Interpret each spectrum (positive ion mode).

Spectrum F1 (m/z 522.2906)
strong (>30%): 83.0493 [C5H7O+] 101.0597 [C5H9O2+]
medium (5-30%): 169.0860 [C9H13O3+] 183.1015 [C10H15O3+] 187.0965 [C9H15O4+] 201.1118 [C10H17O4+]
weak (<5%): 87.0441 [C4H7O2+] 219.1216 301.1644
-> Ion C24H44NO11+, likely [M+NH4]+ of C24H40O11; structure open. Class: Carboxylic acids and derivatives. RT = 9.4 min

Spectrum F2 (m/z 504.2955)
strong (>30%): 97.0648 [C6H9O+] 126.0549 [C6H8NO2+] 486.2835 [C28H40NO6+ loss of H2O] 504.2926 [C28H42NO7+ precursor]
medium (5-30%): 80.0496 [C5H6N+] 81.0699 [C6H9+] 82.0653 [C5H8N+] 93.0699 [C7H9+] 95.0855 [C7H11+] 107.0855 [C8H11+] 109.0647 [C7H9O+] 109.1012 [C8H13+] 119.0855 [C9H11+] 121.1011 145.1011 [C11H13+] 149.0961 [C10H13O+] 468.2724 469.2617
-> Ion formula probably C28H42NO7+. RT = 9.5 min

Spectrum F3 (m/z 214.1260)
strong (>30%): 102.0008 [C3H4NOS+ loss of C8H16] 214.1258 [C11H20NOS+ precursor]
weak (<5%): 95.0854
-> Ion formula C11H20NOS+; adduct and structure open. RT = 9.5 min

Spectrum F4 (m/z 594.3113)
strong (>30%): 83.0493 [C5H7O+] 101.0597 [C5H9O2+] 169.0860 [C9H13O3+]
medium (5-30%): 87.0441 [C4H7O2+] 155.0702 [C8H11O3+] 183.1017 [C10H15O3+] 187.0966 [C9H15O4+] 273.1332 [C13H21O6+]
weak (<5%): 81.0700 93.0700 [C7H9+] 95.0857 [C7H11+] 107.0854 [C8H11+] 109.0650 109.1012 [C8H13+] 119.0854 121.1011 173.0809 [C8H13O4+] 287.1493
-> Ion C27H48NO13+, likely [M+NH4]+ of C27H44O13; structure open. RT = 9.5 min

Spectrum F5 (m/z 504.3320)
strong (>30%): 126.0913 [C7H12NO+] 486.3215 [C29H44NO5+ loss of H2O] 504.3318 [C29H46NO6+ precursor]
medium (5-30%): 81.0700 [C6H9+] 82.0653 [C5H8N+] 86.0965 [C5H12N+] 93.0699 [C7H9+] 95.0855 [C7H11+] 97.0648 [C6H9O+] 107.0855 [C8H11+] 121.1011 133.1011 [C10H13+] 135.1167 [C10H15+] 149.1324 [C11H17+] 159.1169 [C12H15+] 215.1795 [C16H23+] 233.1901 [C16H25O+] 261.1603
-> Ion formula C29H46NO6+; adduct and structure open. RT = 9.5 min

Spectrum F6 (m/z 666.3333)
strong (>30%): 83.0493 [C5H7O+] 155.0703 [C8H11O3+] 169.0860 [C9H13O3+]
medium (5-30%): 81.0700 [C6H9+] 87.0442 [C4H7O2+] 95.0492 [C6H7O+] 95.0857 [C7H11+] 97.0649 [C6H9O+] 101.0597 [C5H9O2+] 107.0854 [C8H11+] 109.1013 [C8H13+] 173.0813 [C8H13O4+] 183.1015 [C10H15O3+] 187.0965 [C9H15O4+] 191.0913 [C8H15O5+] 255.1226 [C13H19O5+] 259.1172 [C12H19O6+] 273.1328 [C13H21O6+]
-> Ion C30H52NO15+, likely [M+NH4]+ of C30H48O15; structure open. Class: Carboxylic acids and derivatives. RT = 9.6 min

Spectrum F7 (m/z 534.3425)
strong (>30%): 156.1019 [C8H14NO2+] 516.3316 [C30H46NO6+ loss of H2O] 534.3415 [C30H48NO7+ precursor]
medium (5-30%): 97.0648 [C6H9O+] 138.0913 [C8H12NO+] 170.1175 [C9H16NO2+] 270.1699 [C14H24NO4+] 498.3210 [C30H44NO5+ loss of 2 H2O]
weak (<5%): 95.0856 107.0854 119.0855 121.1011 149.0961 [C10H13O+] 152.1067 167.1066 208.1331 252.1593 480.3111
-> Ion formula C30H48NO7+; adduct and structure open. RT = 9.6 min

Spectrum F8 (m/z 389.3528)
strong (>30%): 81.0700 [C6H9+] 95.0855 [C7H11+] 100.0756 [C5H10NO+] 107.0855 [C8H11+] 109.1012 [C8H13+] 117.1022 [C5H13N2O+] 185.1648 [C10H21N2O+] 389.3541 [C25H45N2O+ precursor]
medium (5-30%): 93.0699 [C7H9+] 105.0700 [C8H9+] 109.0648 [C7H9O+] 119.0855 [C9H11+] 121.1011 123.1168 [C9H15+] 133.1011 [C10H13+] 135.1167 [C10H15+] 145.1012 [C11H13+] 149.1326 [C11H17+]
-> Ion formula C25H45N2O+; adduct and structure open. RT = 9.6 min

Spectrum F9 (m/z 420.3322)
strong (>30%): 89.0597 95.0855 [C7H11+] 135.1167 [C10H15+] 191.1793 [C14H23+] 195.1226 [C8H19O5+]
medium (5-30%): 83.0856 [C6H11+] 93.0699 [C7H9+] 97.0648 [C6H9O+] 107.0855 [C8H11+] 109.1012 [C8H13+] 119.0855 [C9H11+] 121.1011 125.0961 [C8H13O+] 133.0859 149.1325 [C11H17+] 151.0965 [C6H15O4+] 153.1273 [C10H17O+] 209.1899 [C14H25O+]
-> Ion C22H46NO6+, likely [M+NH4]+ of C22H42O6; structure open. RT = 9.7 min

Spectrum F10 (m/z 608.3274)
strong (>30%): 83.0493 [C5H7O+] 101.0597 [C5H9O2+]
medium (5-30%): 87.0441 [C4H7O2+] 169.0860 [C9H13O3+] 183.1016 [C10H15O3+] 187.0965 [C9H15O4+] 287.1486 [C14H23O6+]
weak (<5%): 155.0704 [C8H11O3+] 201.1117 269.1380
-> Ion C28H50NO13+, likely [M+NH4]+ of C28H46O13; structure open. Class: Carboxylic acids and derivatives. RT = 9.7 min

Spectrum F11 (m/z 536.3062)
strong (>30%): 83.0492 [C5H7O+] 101.0597 [C5H9O2+]
medium (5-30%): 183.1015 [C10H15O3+] 201.1119 [C10H17O4+] 301.1644 [C15H25O6+]
weak (<5%): 219.1223
-> Ion C25H46NO11+, likely [M+NH4]+ of C25H42O11; structure open. RT = 9.8 min

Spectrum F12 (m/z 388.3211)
strong (>30%): 81.0700 [C6H9+] 95.0855 [C7H11+] 101.0597 [C5H9O2+] 105.0699 [C8H9+] 107.0855 [C8H11+] 109.1012 [C8H13+] 118.0862 [C5H12NO2+] 119.0855 [C9H11+] 121.1011 133.1011 [C10H13+] 147.1167 [C11H15+] 186.1489 [C10H20NO2+] 388.3215 [C25H42NO2+ precursor]
medium (5-30%): 93.0699 [C7H9+] 123.1168 [C9H15+] 135.1165 [C10H15+] 161.1324 [C12H17+] 287.1640
-> Ion formula C25H42NO2+; adduct and structure open. RT = 9.9 min

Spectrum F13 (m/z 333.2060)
strong (>30%): 81.0700 [C6H9+] 95.0855 [C7H11+] 107.0855 [C8H11+] 109.1012 [C8H13+] 121.1011 287.2001 [C19H27O2+ loss of CH2O2] 315.1949 333.2060 [C20H29O4+ precursor]
medium (5-30%): 93.0699 [C7H9+] 105.0699 [C8H9+] 109.0648 [C7H9O+] 119.0855 [C9H11+] 135.0803 [C9H11O+ loss of C11H18O3] 145.1011 [C11H13+ loss of C9H16O4] 151.0754 [C9H11O2+ loss of C11H18O2] 151.1118 [C10H15O+ loss of C10H14O3] 165.0910 [C10H13O2+ loss of C10H16O2] 273.1842
-> Level 3: related to the [M+H]+ ion of 7-ethenyl-1,4a,7-trimethyl-6-oxo-2,3,4,8,8a,9,10,10a-octahydrophenanthrene-1-carboxylic acid, C=CC1(C)CC2CCC3C(C)(C(=O)O)CCCC3(C)C2=CC1=O, with +O (+15.9949 Da). 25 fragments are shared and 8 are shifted. That gives C20H28O4 ([M+H]+). The formula is firmer than the structure. RT = 9.9 min

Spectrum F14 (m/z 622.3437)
strong (>30%): 83.0493 [C5H7O+] 101.0597 [C5H9O2+]
medium (5-30%): 169.0859 [C9H13O3+] 183.1015 [C10H15O3+] 187.0964 [C9H15O4+] 201.1119 [C10H17O4+]
weak (<5%): 287.1489 301.1643 622.3419 [C29H52NO13+ precursor]
-> Ion C29H52NO13+, likely [M+NH4]+ of C29H48O13; structure open. Class: Carboxylic acids and derivatives. RT = 9.9 min

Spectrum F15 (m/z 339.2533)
strong (>30%): 81.0700 [C6H9+] 95.0856 [C7H11+] 165.1274 [C11H17O+ loss of C9H18O3] 191.1066 289.1801 289.2163 [C19H29O2+ loss of CH6O2] 321.2427 [C20H33O3+ loss of H2O]
medium (5-30%): 93.0699 [C7H9+] 97.0649 [C6H9O+] 107.0856 [C8H11+] 109.0648 [C7H9O+] 109.1012 [C8H13+] 119.0855 [C9H11+] 121.1012 133.1011 [C10H13+] 143.0704 [C7H11O3+ loss of C13H24O] 197.1326 243.1744 [C17H23O+ loss of C3H12O3]
-> Ion formula C20H35O4+; adduct and structure open. RT = 10.1 min

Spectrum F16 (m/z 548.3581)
strong (>30%): 80.0496 [C5H6N+] 82.0652 [C5H8N+] 548.3578 [C31H50NO7+ precursor]
medium (5-30%): 97.0647 [C6H9O+] 108.0807 [C7H10N+] 194.1173 [C11H16NO2+] 422.2686 440.2793 458.2896 [C27H40NO5+ loss of C4H10O2]
weak (<5%): 138.0911 [C8H12NO+] 155.0701 167.1065 176.1068 [C11H14NO+] 341.2109 484.3054 [C29H42NO5+ loss of C2H8O2]
-> Ion formula probably C31H50NO7+. RT = 10.1 min

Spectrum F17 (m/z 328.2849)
strong (>30%): 81.0700 [C6H9+] 95.0854 [C7H11+] 123.0803 [C8H11O+] 141.1272 [C9H17O+ loss of C10H21NO2] 172.1330 [C9H18NO2+ loss of C10H20O] 279.2317 [C18H31O2+ loss of CH7NO] 296.2582 [C18H34NO2+ loss of CH4O]
medium (5-30%): 107.0854 [C8H11+] 109.1011 [C8H13+] 111.1167 [C8H15+] 121.1011 123.1166 [C9H15+] 135.1167 [C10H15+ loss of C9H23NO3] 140.1069 [C8H14NO+ loss of C11H24O2] 153.1272 [C10H17O+ loss of C9H21NO2] 170.1174 [C9H16NO2+ loss of C10H22O] 183.1378 [C11H19O2+ loss of C8H19NO] 261.2211 [C18H29O+ loss of CH9NO2]
-> Ion formula C19H38NO3+; adduct and structure open. RT = 10.2 min

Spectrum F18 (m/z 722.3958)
strong (>30%): 83.0492 [C5H7O+] 101.0597 [C5H9O2+]
medium (5-30%): 169.0859 [C9H13O3+] 183.1015 [C10H15O3+] 201.1119 [C10H17O4+]
weak (<5%): 187.0964 [C9H15O4+] 287.1489
-> Ion C34H60NO15+, likely [M+NH4]+ of C34H56O15; structure open. Class: Carboxylic acids and derivatives. RT = 10.2 min

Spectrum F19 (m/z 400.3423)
strong (>30%): 85.0285 [C4H5O2+] 400.3417 [C23H46NO4+ precursor]
medium (5-30%): 81.0700 [C6H9+] 85.0649 [C5H9O+] 93.0699 [C7H9+] 95.0855 [C7H11+] 97.0648 [C6H9O+] 107.0855 [C8H11+] 109.1012 [C8H13+] 119.0853 [C9H11+] 121.1012 123.1166 [C9H15+] 125.0597 [C7H9O2+] 125.0958 [C8H13O+] 133.1010 [C10H13+] 143.0703 [C7H11O3+] 144.0736 341.2681 [C20H37O4+ loss of C3H9N]
-> [M+H]+ of CAR 16:0, C23H45NO4 (rule-based lipid annotation). The spectrum gives chain length, not branching or attachment site. RT = 10.2 min

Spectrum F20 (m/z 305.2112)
strong (>30%): 81.0700 [C6H9+] 95.0855 [C7H11+] 107.0855 [C8H11+ loss of C11H18O3] 109.1012 [C8H13+ loss of C11H16O3] 119.0855 [C9H11+ loss of C10H18O3] 121.1011 221.1536 [C14H21O2+ loss of C5H8O] 305.2117 [C19H29O3+ precursor]
medium (5-30%): 93.0699 [C7H9+] 105.0699 [C8H9+] 123.1167 [C9H15+ loss of C10H14O3] 133.1011 [C10H13+ loss of C9H16O3] 135.1167 [C10H15+ loss of C9H14O3] 145.1011 [C11H13+ loss of C8H16O3] 147.1167 [C11H15+ loss of C8H14O3] 149.0961 [C10H13O+ loss of C9H16O2] 163.1118 [C11H15O+ loss of C8H14O2] 287.2012 [C19H27O2+ loss of H2O]
-> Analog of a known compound (CC1=C(CCC(C)CC(=O)O)C2(C)CCCC(C)(C)C2C(=O)C1); mass difference -16.0313, -CH4. (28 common, 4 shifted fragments) So [M+H]+ of C19H28O3. The formula is firmer than the structure. RT = 10.4 min

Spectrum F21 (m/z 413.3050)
strong (>30%): 413.3061 [C27H41O3+ precursor]
medium (5-30%): 81.0700 [C6H9+] 93.0699 [C7H9+] 95.0855 [C7H11+] 99.0440 [C5H7O2+] 105.0698 [C8H9+] 107.0855 [C8H11+] 109.0648 [C7H9O+] 109.1012 [C8H13+] 119.0854 [C9H11+] 121.1012 123.1167 [C9H15+] 133.1010 [C10H13+] 135.1167 [C10H15+] 145.1012 [C11H13+] 147.1168 [C11H15+] 159.1167 [C12H15+] 395.2967
-> Ion formula C27H41O3+; adduct and structure open. RT = 10.4 min

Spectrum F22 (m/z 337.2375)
strong (>30%): 81.0701 [C6H9+] 93.0699 [C7H9+] 95.0856 [C7H11+] 97.1012 [C7H13+] 105.0700 [C8H9+] 107.0856 [C8H11+] 109.1012 [C8H13+] 119.0856 [C9H11+] 121.1012 125.0961 [C8H13O+] 135.0804 [C9H11O+] 145.1012 [C11H13+ loss of C9H20O4] 147.0804 178.1671 221.1534 [C14H21O2+ loss of C6H12O2] 273.1851 305.2107 337.2394 [C20H33O4+ precursor]
-> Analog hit: FA 18:3;O2 | [M+H-H2O]+ | delta +44.0262 | +C2H4O. 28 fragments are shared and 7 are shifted. Ion formula C20H33O4+. Treat the relationship as a lead only. RT = 10.5 min

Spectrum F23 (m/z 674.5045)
strong (>30%): 89.0598 [C4H9O2+] 133.0858 [C6H13O3+] 642.4948
medium (5-30%): 81.0701 [C6H9+] 85.1013 [C6H13+] 87.0441 [C4H7O2+] 91.0582 95.0493 [C6H7O+] 95.0854 [C7H11+] 97.0649 [C6H9O+] 107.0855 [C8H11+] 109.1012 [C8H13+] 117.0910 [C6H13O2+] 119.0853 [C9H11+] 177.1124 [C8H17O4+] 236.1492 [C10H22NO5+] 474.3798 674.4966
-> Ion C33H72NO12+, likely [M+NH4]+ of C33H68O12; structure open. Class: Organooxygen compounds. RT = 10.6 min.
Chance of each structure for C33H68O12 [M+NH4]+: CCCCCCCCCCCOCCOCCOCCOCCOCCOCCOCCOCCOCCOCCOCCO 53%; something else 47%

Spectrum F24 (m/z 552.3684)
strong (>30%): 552.3679 [C34H50NO5+ precursor]
medium (5-30%): 80.0496 [C5H6N+] 82.0653 [C5H8N+] 97.0648 [C6H9O+] 174.1276 [C12H16N+] 194.1175 [C11H16NO2+] 534.3575 [C34H48NO4+ loss of H2O]
weak (<5%): 129.0697 [C10H9+] 131.0854 [C10H11+] 132.0806 [C9H10N+] 133.0885 145.1012 [C11H13+] 149.0961 [C10H13O+] 167.1065 [C10H15O2+] 288.1957 [C18H26NO2+] 327.1953 [C21H27O3+] 440.2795 [C27H38NO4+ loss of C7H12O] 516.3467 [C34H46NO3+ loss of 2 H2O]
-> Ion formula C34H50NO5+; adduct and structure open. RT = 10.6 min

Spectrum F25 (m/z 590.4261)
strong (>30%): 89.0598 97.0648 [C6H9O+] 133.0859 212.1013 291.2318 [C19H31O2+] 572.3317
medium (5-30%): 84.0809 85.1013 [C6H13+] 87.0442 [C4H7O2+] 121.0647 [C8H9O+] 131.0855 [C10H11+] 147.0803 [C10H11O+] 149.0962 [C10H13O+] 165.0910 [C10H13O2+] 177.1122 196.1331 [C11H18NO2+] 247.2056 [C17H27O+] 573.4003 [C31H57O9+ loss of NH3]
-> Ion formula C31H60NO9+; adduct and structure open. RT = 10.7 min

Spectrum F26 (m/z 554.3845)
strong (>30%): 554.3838 [C34H52NO5+ precursor]
medium (5-30%): 84.0808 [C5H10N+] 91.0541 [C7H7+] 97.0648 [C6H9O+] 105.0698 [C8H9+] 176.1432 [C12H18N+] 196.1331 [C11H18NO2+] 442.2944 [C27H40NO4+ loss of C7H12O] 536.3730 [C34H50NO4+ loss of H2O]
weak (<5%): 81.0700 [C6H9+] 82.0653 [C5H8N+] 93.0699 [C7H9+] 95.0855 [C7H11+] 133.1012 [C10H13+] 149.0962 [C10H13O+] 290.2110 [C18H28NO2+] 424.2849 [C27H38NO3+ loss of C7H14O2] 518.3613 [C34H48NO3+ loss of 2 H2O]
-> Ion formula C34H52NO5+; adduct and structure open. RT = 10.7 min

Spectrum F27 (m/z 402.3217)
strong (>30%): 264.2684 [C18H34N+ loss of C4H10O5] 282.2790 [C18H36NO+ loss of C4H8O4] 324.2896 [C20H38NO2+ loss of C2H6O3] 342.3003 [C20H40NO3+ loss of C2H4O2]
medium (5-30%): 81.0700 [C6H9+] 93.0698 [C7H9+] 95.0854 [C7H11+] 102.0549 [C4H8NO2+] 107.0855 [C8H11+] 109.1012 [C8H13+] 121.1011 123.1165 [C9H15+] 133.1010 [C10H13+] 135.1167 [C10H15+] 265.2524 [C18H33O+ loss of C4H11NO4] 306.2794 [C20H36NO+ loss of C2H8O4] 340.3574 384.3105 [C22H42NO4+ loss of H2O]
-> Ion C22H44NO5+, likely [M+H]+ of C22H43NO5; structure open. RT = 10.8 min.
Chance of each structure for C22H43NO5 [M+H]+: CCCCCCCCCCCCCCC(OC(C)=O)C(O)C(CO)NC(C)=O 10%; CCCCCCCCCCCCCCC(O)C(O)C(CO)N(C(C)=O)C(C)=O 5%; [(2R,3S,4R)-2-acetamido-3,4-dihydroxyoctadecyl] acetate, CCCCCCCCCCCCCCC(O)C(O)C(COC(C)=O)NC(C)=O 3%; CCCCCCCCCCCCCCC(O)C(OC(C)=O)C(CO)NC(C)=O 3%; something else 79%

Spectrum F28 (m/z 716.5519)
strong (>30%): 83.0856 [C6H11+] 101.0961 [C6H13O+] 117.0909 [C6H13O2+] 159.1378 [C9H19O2+]
medium (5-30%): 81.0700 [C6H9+] 89.0596 [C4H9O2+] 91.0576 95.0854 [C7H11+] 97.0648 [C6H9O+] 105.0697 [C8H9+] 107.0855 [C8H11+] 109.1013 [C8H13+] 115.0752 [C6H11O2+] 121.1010 133.1016 [C10H13+] 159.1176 [C12H15+] 175.1332 [C9H19O3+] 233.1745 [C12H25O4+]
-> Ion C36H78NO12+, likely [M+NH4]+ of C36H74O12; structure open. Class: Organooxygen compounds. RT = 10.8 min.
Chance of each structure for C36H74O12 [M+NH4]+: CC(O)COC(C)COC(C)COC(C)COC(C)COC(C)COC(C)COC(C)COC(C)COC(C)COC(C)COC(C)C (in silico) 10%; something else 90%

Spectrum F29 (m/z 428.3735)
strong (>30%): 76.0395 81.0700 [C6H9+] 83.0856 [C6H11+] 93.0699 [C7H9+] 95.0855 [C7H11+] 97.0647 [C6H9O+] 97.1012 [C7H13+] 107.0853 [C8H11+] 109.1011 [C8H13+] 119.0854 [C9H11+] 121.1011 123.1167 [C9H15+] 125.0960 [C8H13O+] 133.1010 [C10H13+] 135.1166 [C10H15+] 159.1168 [C12H15+] 326.2693 [C19H36NO3+ loss of C6H14O] 375.3263 [C25H43O2+ loss of 2 H2O + NH3]
-> Ion formula probably C25H50NO4+. RT = 10.8 min

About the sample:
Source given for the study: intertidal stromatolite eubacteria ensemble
Mass spectrometer: Q Exactive
Preparation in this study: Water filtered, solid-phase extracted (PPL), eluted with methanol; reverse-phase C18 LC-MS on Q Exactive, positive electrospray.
This injection: extract: methanol (100%); method: C18 reverse phase, positive ESI, Q Exactive; site: S7; setting: stromatolite barrage pool; material: pool water (dissolved organic matter)
Data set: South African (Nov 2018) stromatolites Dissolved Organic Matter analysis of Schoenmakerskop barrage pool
